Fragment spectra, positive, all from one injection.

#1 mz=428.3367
- 271.1541   999 (C14H23O5+ (loss of C10H23N))
- 121.0650   742 (C8H9O+)
- 89.0603   537
- 165.0910   531 (C10H13O2+)
- 85.1018   348 (C6H13+)
- 133.0860   287
- 171.1381   172 (C10H19O2+)
- 93.0705   140 (C7H9+)
- 209.1169   98
- 325.3297   86
- 109.1016   79 (C8H13+)
- 95.0860   72 (C7H11+)
- 411.3104   64
- 183.1023   57 (C10H15O3+)
- 147.0806   56 (C10H11O+)
- 243.1228   56 (C12H19O5+ (loss of C12H27N))
- 123.1171   55 (C9H15+)
- 83.0860   52 (C6H11+)
- 177.1125   52
- 155.1431   49 (C10H19O+)
- 121.1013   47 (C9H13+)
- 91.0549   46 (C7H7+)
Annotation: Composition C24H46NO5+; not identified further. (p = 1.00). Retention 650 s.

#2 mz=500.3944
- 121.0651   999 (C8H9O+)
- 315.1802   934 (C16H27O6+ (loss of C12H27N))
- 89.0603   836
- 133.0861   601
- 165.0911   544 (C10H13O2+)
- 85.1018   239 (C6H13+)
- 209.1173   211 (C12H17O3+)
- 483.3689   166 (C28H51O6+ (loss of NH3))
- 289.2526   166
- 333.2787   154
- 93.0704   128 (C7H9+)
- 147.0805   106 (C10H11O+)
- 177.1123   92
- 161.0963   53 (C11H13O+)
- 227.1273   51
- 91.0546   40
- 87.0447   38
- 271.1535   37
- 135.0809   36
- 95.0494   34
- 163.1121   31
- 119.0493   25
Annotation: Composition C28H54NO6+; not identified further. Class: Benzene and substituted derivatives. (p = 0.96). Retention 665 s.

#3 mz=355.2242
- 199.0730   999 (C6H16O5P+ (loss of C10H20O))
- 98.9846   306 (H4O4P+)
- 255.1355   230 (C10H24O5P+ (loss of C6H12O))
- 101.0965   224 (C6H13O+)
- 83.0861   199 (C6H11+)
- 143.0104   174 (C2H8O5P+)
- 299.1617   105
- 125.0000   77 (C2H6O4P+)
- 355.2250   73 (C16H36O6P+ (precursor))
Annotation: C16H36O6P+; most likely C16H35O6P as [M+H]+. No structure assigned. Class: Organic phosphoric acids and derivatives. (p = 0.99). Retention 620 s.
Chance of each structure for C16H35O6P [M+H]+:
CCCCOCCOP(=O)(OCCCC)OCCOCCCC (in silico) 22%
not listed 78%

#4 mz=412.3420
- 227.1277   999 (C12H19O4+ (loss of C12H27N))
- 121.0650   899 (C8H9O+)
- 165.0910   615 (C10H13O2+)
- 89.0602   292
- 85.1017   232 (C6H13+)
- 133.0860   218
- 93.0704   120 (C7H9+)
- 139.0753   80 (C8H11O2+)
- 95.0496   60 (C6H7O+)
- 209.1172   49 (C12H17O3+)
- 147.0804   43 (C10H11O+)
- 185.1536   42 (C11H21O2+)
- 155.1429   35
- 91.0548   29
- 183.1016   26
- 83.0861   21
Annotation: C24H46NO4+; most likely C24H42O4 as [M+NH4]+. No structure assigned. (p = 0.95). Retention 666 s.
Chance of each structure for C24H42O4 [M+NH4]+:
2-[2-(2-dodecoxyethoxy)ethoxy]ethoxybenzene, CCCCCCCCCCCCOCCOCCOCCOc1ccccc1 26%
not listed 74%

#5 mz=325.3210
- 142.1591   999 (C9H20N+ (loss of C11H21NO))
- 325.3213   507 (C20H41N2O+ (precursor))
- 184.1696   168 (C11H22NO+ (loss of C9H19N))
- 227.2121   101 (C13H27N2O+ (loss of C7H14))
- 209.1168   86
- 237.1114   60
- 198.1851   43 (C12H24NO+ (loss of C8H17N))
- 140.1434   37
- 170.1906   37
- 86.0605   28
- 109.1015   26
- 156.1750   25
- 213.1956   23
- 81.0704   22
- 307.2639   21
Annotation: Composition C20H41N2O+; not identified further. (p = 0.96). Retention 649 s.

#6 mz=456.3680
- 271.1540   999 (C14H23O5+ (loss of C12H27N))
- 121.0650   842 (C8H9O+)
- 165.0911   511 (C10H13O2+)
- 89.0603   505
- 133.0860   261
- 85.1018   206 (C6H13+)
- 209.1172   119 (C12H17O3+)
- 93.0704   105 (C7H9+)
- 177.1123   63
- 147.0804   61 (C10H11O+)
- 439.3419   49 (C26H47O5+ (loss of NH3))
- 183.1016   46 (C10H15O3+)
- 333.2787   39
- 95.0496   36
- 91.0548   36
- 227.1276   27
- 289.2524   24
- 135.0805   22
- 149.0963   21
Annotation: C26H50NO5+; most likely C26H46O5 as [M+NH4]+. No structure assigned. (p = 0.98). Retention 670 s.

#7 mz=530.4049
- 89.0603   999
- 133.0860   818
- 121.0651   725 (C8H9O+)
- 359.2064   718 (C18H31O7+ (loss of C11H25N))
- 165.0910   519 (C10H13O2+)
- 319.2631   407
- 513.3789   300 (C29H53O7+ (loss of NH3))
- 275.2368   259
- 85.1018   241 (C6H13+)
- 209.1168   206
- 177.1128   186
- 341.2471   131
- 147.0807   108 (C10H11O+)
- 93.0704   84 (C7H9+)
- 87.0446   79 (C4H7O2+)
- 271.1542   74 (C14H23O5+)
- 149.0965   72 (C10H13O+)
- 246.9942   61
- 95.0860   59 (C7H11+)
- 363.2890   59
- 163.1122   56 (C11H15O+)
- 191.1067   49 (C12H15O2+)
Annotation: C29H56NO7+; most likely C29H52O7 as [M+NH4]+. No structure assigned. (p = 0.99). Retention 659 s.

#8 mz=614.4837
- 173.1537   999 (C10H21O2+)
- 117.0913   352 (C6H13O2+)
- 115.1122   327 (C7H15O+)
- 89.0603   169 (C4H9O2+)
- 231.1950   89
- 133.0858   88 (C6H13O3+)
- 101.0967   64 (C6H13O+)
- 95.0858   60 (C7H11+)
- 175.1324   57
- 149.0957   54 (C10H13O+)
- 107.0861   49 (C8H11+)
- 547.4567   46
- 159.1371   45
- 109.0652   44 (C7H9O+)
- 115.0756   44 (C6H11O2+)
- 81.0705   41 (C6H9+)
- 338.4126   39
- 97.1014   39
- 109.1013   38
- 436.0646   38
- 121.1007   37
- 393.1748   37
Annotation: C31H68NO10+; most likely C31H64O10 as [M+NH4]+. No structure assigned. Class: Organooxygen compounds. (p = 0.94). Retention 644 s.
Chance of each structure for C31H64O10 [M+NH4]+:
CCCCOCC(C)OCC(C)OCC(C)OCC(C)OCC(C)OCC(C)OCC(C)OCC(C)OCC(C)O 43%
CCCCOC(C)COC(C)COC(C)COC(C)COC(C)COC(C)COC(C)COC(C)COC(C)CO 14%
not listed 43%

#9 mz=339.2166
- 237.1121   999 (C13H17O4+ (loss of C6H14O))
- 209.1172   915 (C12H17O3+ (loss of C7H14O2))
- 210.1489   225
- 168.1383   139
- 283.1541   127 (C15H23O5+ (loss of C4H8))
- 293.1727   97
- 153.0548   89 (C8H9O3+ (loss of C11H22O2))
- 140.1436   88
- 81.0705   80 (C6H9+)
- 311.3050   71
- 95.0862   66 (C7H11+)
- 109.1016   60 (C8H13+)
- 107.0859   60 (C8H11+)
- 191.1071   53 (C12H15O2+ (loss of C7H16O3))
- 93.0703   50 (C7H9+)
- 121.1015   48 (C9H13+)
- 265.1605   47
- 119.0856   47 (C9H11+)
- 111.0445   43 (C6H7O2+)
- 133.1014   41 (C10H13+)
- 181.0499   40
- 123.1171   38
Annotation: C19H31O5+; most likely C19H30O5 as [M+H]+. No structure assigned. (p = 0.91). Retention 619 s.

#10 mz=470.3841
- 271.1541   999 (C14H23O5+ (loss of C13H29N))
- 121.0651   661 (C8H9O+)
- 165.0911   485 (C10H13O2+)
- 89.0603   469
- 133.0862   235
- 85.1018   182 (C6H13+)
- 209.1169   129
- 93.0704   70 (C7H9+)
- 177.1126   55
- 453.3585   48 (C27H49O5+ (loss of NH3))
- 303.2681   45
- 147.0808   44 (C10H11O+)
- 95.0498   33
- 183.1017   32
- 347.2942   28
- 135.0810   24
Annotation: C27H52NO5+; most likely C27H48O5 as [M+NH4]+. No structure assigned. (p = 0.97). Retention 674 s.

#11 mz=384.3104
- 227.1278   999 (C12H19O4+ (loss of C10H23N))
- 121.0651   969 (C8H9O+)
- 165.0911   673 (C10H13O2+)
- 89.0603   337
- 85.1018   314 (C6H13+)
- 133.0861   212
- 93.0704   142 (C7H9+)
- 139.0753   93 (C8H11O2+)
- 209.1173   63 (C12H17O3+ (loss of C10H25NO))
- 95.0498   60 (C6H7O+)
- 147.0805   51 (C10H11O+)
- 91.0548   36
- 95.0859   31
- 183.1018   28 (C10H15O3+)
- 103.0545   26
- 81.0704   26
- 338.3420   25
- 83.0861   24
- 367.3225   21
- 202.1807   21
Annotation: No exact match. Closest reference: MG 18:3 ([M+NH4]+ 370.2952), shifted by +14.0157 (+CH2). So [M+NH4]+ of C22H38O4. Likely change: one more CH2 (methylated form or homolog). The link is tentative. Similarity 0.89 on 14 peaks. Retention 652 s.

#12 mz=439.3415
- 121.0651   999 (C8H9O+)
- 89.0603   585
- 165.0911   514 (C10H13O2+)
- 271.1543   486 (C14H23O5+ (loss of C12H24))
- 133.0861   235
- 85.1018   234 (C6H13+)
- 93.0703   172 (C7H9+)
- 209.1170   89 (C12H17O3+)
- 147.0804   70 (C10H11O+)
- 91.0549   64 (C7H7+)
- 183.1024   55 (C10H15O3+)
- 95.0498   47 (C6H7O+)
- 95.0861   42 (C7H11+)
- 81.0707   41 (C6H9+)
- 107.0860   36
- 109.1016   35
- 177.1122   32
- 119.0495   32
- 333.2799   31
- 289.2527   29
- 119.0856   26
- 353.2487   25
Annotation: C26H47O5+; most likely C26H46O5 as [M+H]+. No structure assigned. (p = 0.99). Retention 669 s.

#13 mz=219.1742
- 219.1736   999 (C15H23O+ (precursor))
- 159.1170   257 (C12H15+ (loss of C3H8O))
- 135.1169   162 (C10H15+ (loss of C5H8O))
- 173.1324   119 (C13H17+ (loss of C2H6O))
- 85.0290   113
- 121.1014   99 (C9H13+ (loss of C6H10O))
- 201.1269   91
- 133.1014   78 (C10H13+ (loss of C5H10O))
- 177.0911   72
- 177.1274   68 (C12H17O+ (loss of C3H6))
- 145.1014   68 (C11H13+ (loss of C4H10O))
- 163.1120   61 (C11H15O+ (loss of C4H8))
- 119.0858   61 (C9H11+ (loss of C6H12O))
- 149.0962   59 (C10H13O+ (loss of C5H10))
- 105.0703   53 (C8H9+ (loss of C7H14O))
- 161.1323   51 (C12H17+ (loss of C3H6O))
- 201.1640   49 (C15H21+ (loss of H2O))
- 163.0749   47
- 131.0854   44 (C10H11+ (loss of C5H12O))
- 107.0857   35 (C8H11+ (loss of C7H12O))
- 173.0958   35
- 93.0701   34 (C7H9+ (loss of C8H14O))
Annotation: Composition C15H23O+; not identified further. (p = 1.00). Retention 599 s.

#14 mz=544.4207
- 89.0603   999
- 133.0860   669
- 359.2064   620 (C18H31O7+ (loss of C12H27N))
- 121.0650   585 (C8H9O+)
- 165.0911   492 (C10H13O2+)
- 333.2788   287
- 527.3939   192
- 289.2523   186
- 177.1123   181
- 85.1018   179 (C6H13+)
- 209.1171   161 (C12H17O3+)
- 147.0805   112 (C10H11O+)
- 93.0703   79 (C7H9+)
- 87.0447   68 (C4H7O2+)
- 315.1794   50
- 149.0962   42 (C10H13O+)
- 271.1534   38
- 91.0546   38
- 163.1120   32
- 135.0805   31
- 377.3032   29
- 95.0496   22
Annotation: C30H58NO7+; most likely C30H54O7 as [M+NH4]+. No structure assigned. Class: Benzene and substituted derivatives. (p = 0.97). Retention 666 s.

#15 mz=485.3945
- 228.1958   999 (C13H26NO2+)
- 130.0864   851 (C6H12NO2+)
- 485.3949   411 (C27H53N2O5+ (precursor))
- 116.0709   55 (C5H10NO2+)
- 88.0763   36
- 270.2063   33
- 411.3581   30
- 84.0449   25
- 87.0446   21
Annotation: Tentative composition C27H53N2O5+. (p = 0.62). Retention 606 s.

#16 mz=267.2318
- 249.2212   999 (C17H29O+ (loss of H2O))
- 267.2316   679 (C17H31O2+ (precursor))
- 179.1430   327 (C12H19O+ (loss of C5H12O))
- 95.0860   280 (C7H11+ (loss of C10H20O2))
- 125.0962   241 (C8H13O+ (loss of C9H18O))
- 235.1695   194
- 81.0705   186 (C6H9+ (loss of C11H22O2))
- 231.1382   184
- 231.2103   180
- 109.1016   166 (C8H13+ (loss of C9H18O2))
- 151.1119   145 (C10H15O+ (loss of C7H16O))
- 123.0808   139 (C8H11O+ (loss of C9H20O))
- 147.1169   137
- 119.0859   116 (C9H11+ (loss of C8H20O2))
- 107.0860   113 (C8H11+ (loss of C9H20O2))
- 161.1325   111
- 121.1013   109 (C9H13+ (loss of C8H18O2))
- 105.0702   108 (C8H9+ (loss of C9H22O2))
- 175.0752   107
- 133.1012   101 (C10H13+ (loss of C7H18O2))
- 123.1173   81 (C9H15+ (loss of C8H16O2))
- 93.0702   77 (C7H9+ (loss of C10H22O2))
Annotation: Composition C17H31O2+; not identified further. (p = 1.00). Retention 592 s.

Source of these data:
Source given for the study: environmental samples
MS platform: Q Exactive
Preparation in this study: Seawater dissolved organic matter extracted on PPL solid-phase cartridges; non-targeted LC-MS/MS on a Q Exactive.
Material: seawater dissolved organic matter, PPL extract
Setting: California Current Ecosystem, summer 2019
Extract: PPL solid-phase extraction
Dataset: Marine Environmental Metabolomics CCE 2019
